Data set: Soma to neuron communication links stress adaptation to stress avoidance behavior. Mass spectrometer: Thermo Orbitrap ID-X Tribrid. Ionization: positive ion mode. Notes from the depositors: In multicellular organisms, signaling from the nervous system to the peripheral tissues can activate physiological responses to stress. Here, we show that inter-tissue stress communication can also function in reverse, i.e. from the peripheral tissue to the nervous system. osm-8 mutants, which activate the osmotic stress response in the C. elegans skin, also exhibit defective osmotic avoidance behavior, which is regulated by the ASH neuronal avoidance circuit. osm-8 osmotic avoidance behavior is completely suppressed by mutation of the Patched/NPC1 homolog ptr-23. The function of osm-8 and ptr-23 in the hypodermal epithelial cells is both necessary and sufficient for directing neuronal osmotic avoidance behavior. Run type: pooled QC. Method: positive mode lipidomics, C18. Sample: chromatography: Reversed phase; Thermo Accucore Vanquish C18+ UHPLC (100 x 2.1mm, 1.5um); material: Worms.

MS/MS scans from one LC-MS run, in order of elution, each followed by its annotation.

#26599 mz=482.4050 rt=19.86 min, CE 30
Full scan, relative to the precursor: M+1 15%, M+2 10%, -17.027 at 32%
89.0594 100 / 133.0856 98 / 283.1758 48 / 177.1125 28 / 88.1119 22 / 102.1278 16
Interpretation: The ion is C25H56NO7+.

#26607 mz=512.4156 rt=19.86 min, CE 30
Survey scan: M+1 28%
89.0594 100 [C4H9O2+] / 133.0860 84 [C6H13O3+] / 327.2018 48 / 88.1117 33 / 177.1123 24 [C8H17O4+] / 256.2632 21 [C16H34NO+] / 384.8741 16 / 446.0473 16 / 339.1589 16 / 102.1275 15 / 484.8805 14
Interpretation: The ion is C26H58NO8+.

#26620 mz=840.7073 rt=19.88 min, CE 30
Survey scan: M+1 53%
547.4709 100 [C35H63O4+] / 95.0854 82 [C7H11+] / 121.1009 66 [C9H13+] / 545.4536 64 / 135.1166 61 [C10H15+] / 569.4538 59 [C37H61O4+] / 109.1007 58 [C8H13+] / 597.4871 55 [C39H65O4+] / 93.0699 48 [C7H9+] / 107.0853 42 [C8H11+] / 161.1321 41 [C12H17+] / 105.0698 35 [C8H9+] / 123.1172 34 [C9H15+] / 119.0856 32 [C9H11+] / 519.4419 32 [C36H57NO+•] / 133.1013 31 [C10H13+] / 541.4275 31 / 91.0545 29 [C7H7+] / 97.1012 28 [C7H13+] / 175.1487 27 [C13H19+] / 311.2590 26 / 149.1326 24 [C11H17+] / 147.1172 24 [C11H15+] / 163.1489 23 / 543.4449 23 / 583.4772 20 / 571.4723 19 [C37H63O4+] / 548.4766 19
Interpretation: The ion is C53H94NO6+.

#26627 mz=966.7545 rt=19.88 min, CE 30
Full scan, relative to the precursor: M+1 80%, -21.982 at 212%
119.0860 100 [C9H11+] / 131.0860 89 [C10H11+] / 203.1796 88 [C15H23+] / 145.1010 86 [C11H13+] / 105.0700 83 [C8H9+] / 645.4917 70 / 107.0854 61 [C8H11+] / 133.1009 60 [C10H13+] / 121.1015 59 [C9H13+] / 361.2728 56 [C23H37O3+] / 159.1173 54 [C12H15+] / 161.1332 54 / 117.0704 52 [C9H9+] / 201.1645 50 / 149.1319 43 [C11H17+] / 129.0694 42 [C10H9+] / 287.2382 39 / 147.1169 38 [C11H15+] / 711.0543 37 / 109.1015 35 [C8H13+] / 269.2260 33 [C20H29+]
Interpretation: Likely formula C63H96O6 ([M+NH4]+, ion C63H100NO6+).

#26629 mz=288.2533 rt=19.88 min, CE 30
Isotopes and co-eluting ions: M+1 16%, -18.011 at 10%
106.0859 100 [C4H12NO2+] / 88.0755 48 [C4H10NO+] / 227.2008 21 [C14H27O2+ (C2H7NO lost)] / 288.2535 20 [precursor] / 163.9274 9 / 50.8995 8 / 131.9657 8
Interpretation: [M+H]+ of C16H33NO3: Lauryl diethanolamide, CCCCCCCCCCCC(=O)N(CCO)CCO, or an isomer much like it.
Ranked candidates for C16H33NO3 [M+H]+: Lauryl diethanolamide, CCCCCCCCCCCC(=O)N(CCO)CCO (0.16); not listed (0.84)

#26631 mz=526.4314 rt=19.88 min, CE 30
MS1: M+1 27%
89.0595 100 / 133.0857 97 / 88.1119 35 / 327.2015 28 [C14H31O8+] / 177.1120 21 / 102.1275 11 / 524.0486 10 / 326.0392 10 / 461.7325 9 / 149.1750 9
Interpretation: The ion is C27H60NO8+.

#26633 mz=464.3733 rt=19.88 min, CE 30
74.0964 100 [C4H12N+] / 88.1120 36 [C5H14N+] / 102.1278 24 [C6H16N+] / 174.0991 10 / 106.0085 9
Interpretation: The ion is C28H50NO4+.

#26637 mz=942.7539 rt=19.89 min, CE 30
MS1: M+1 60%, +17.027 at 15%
623.5047 100 [C44H65NO+•] / 119.0856 55 [C9H11+] / 131.0853 51 [C10H11+] / 117.0697 46 [C9H9+] / 107.0852 45 [C8H11+] / 121.1014 45 [C9H13+] / 105.0704 37 [C8H9+] / 133.1013 36 [C10H13+] / 159.1171 36 [C12H15+] / 135.1168 36 [C10H15+] / 109.1012 35 [C8H13+] / 621.4824 35 / 145.1006 33 [C11H13+] / 147.1173 33 [C11H15+] / 161.1328 32 [C12H17+] / 201.1640 32 [C15H21+] / 157.1017 29 [C12H13+] / 149.1328 29 [C11H17+] / 175.1485 25 [C13H19+] / 624.4978 21 [C40H66NO4+] / 361.2766 20 [C26H35N+•] / 173.1320 19 [C13H17+] / 267.2112 16 [C20H27+] / 778.0125 15 / 143.0848 15 [C11H11+] / 150.1021 14
Interpretation: The ion is C61H100NO6+.

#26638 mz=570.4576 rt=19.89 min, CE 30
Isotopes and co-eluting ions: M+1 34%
89.0595 100 [C4H9O2+] / 133.0859 97 [C6H13O3+] / 88.1121 30 / 177.1122 19 [C8H17O4+] / 102.1275 18 / 371.2289 14 / 458.8097 10 / 102.9688 9 / 105.0273 8
Interpretation: The ion is C29H64NO9+.

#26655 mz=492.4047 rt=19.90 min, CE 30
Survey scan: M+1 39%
102.1275 100 [C6H16N+] / 88.1119 10 [C5H14N+] / 103.1308 3 / 74.0962 2 / 60.0811 2
Interpretation: Tentative composition C30H54NO4+.

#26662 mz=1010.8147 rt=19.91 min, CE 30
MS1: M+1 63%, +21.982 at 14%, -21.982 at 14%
603.5348 100 [C39H71O4+] / 310.3106 32 [C20H40NO+] / 617.5500 9 [C40H73O4+] / 589.5204 8 / 604.5395 8 / 123.1166 7 [C9H15+] / 109.1011 6 [C8H13+] / 324.3269 4 / 263.2399 4 / 121.1013 3 / 603.4075 3 / 111.1174 3 / 135.1166 3 / 137.1339 3 / 149.1326 3 / 603.6632 2 / 311.3108 2 / 708.4017 2 / 267.2669 2 / 296.2966 2 / 618.5437 2 / 247.2438 2
Interpretation: Likely formula C59H112NO9P ([M+H]+, ion C59H113NO9P+).
Ranked candidates for C59H112NO9P [M+H]+: CCCCCCCCC=CCCCCCCCC(=O)OCC(COP(=O)(O)OCCNC(=O)CCCCCCCCCCCCCCCCC)OC(=O)CCCCCCCC=CCCCCCCCC (0.44); not listed (0.56)

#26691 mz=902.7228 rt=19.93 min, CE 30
95.0856 100 [C7H11+] / 587.5072 84 / 617.5173 79 [C42H67NO2+•] / 109.1013 79 [C8H13+] / 121.1011 75 [C9H13+] / 107.0856 71 [C8H11+] / 119.0854 67 [C9H11+] / 201.1636 54 [C15H21+] / 145.1009 47 [C11H13+] / 589.5080 46 / 583.4735 45 [C41H61NO+•] / 131.0856 43 [C10H11+] / 603.5063 39 / 149.1325 38 [C11H17+] / 147.1170 37 [C11H15+] / 313.2731 35 [C19H37O3+] / 97.1009 35 [C7H13+] / 210.1848 33 [C13H24NO+] / 135.1168 33 [C10H15+] / 185.1344 32 / 224.8581 32 / 143.0854 32 [C11H11+] / 307.9835 31 / 117.0701 31 [C9H9+] / 161.1317 27 [C12H17+] / 209.0193 26
Interpretation: The ion is C58H96NO6+. Likely class: Glycerolipids.
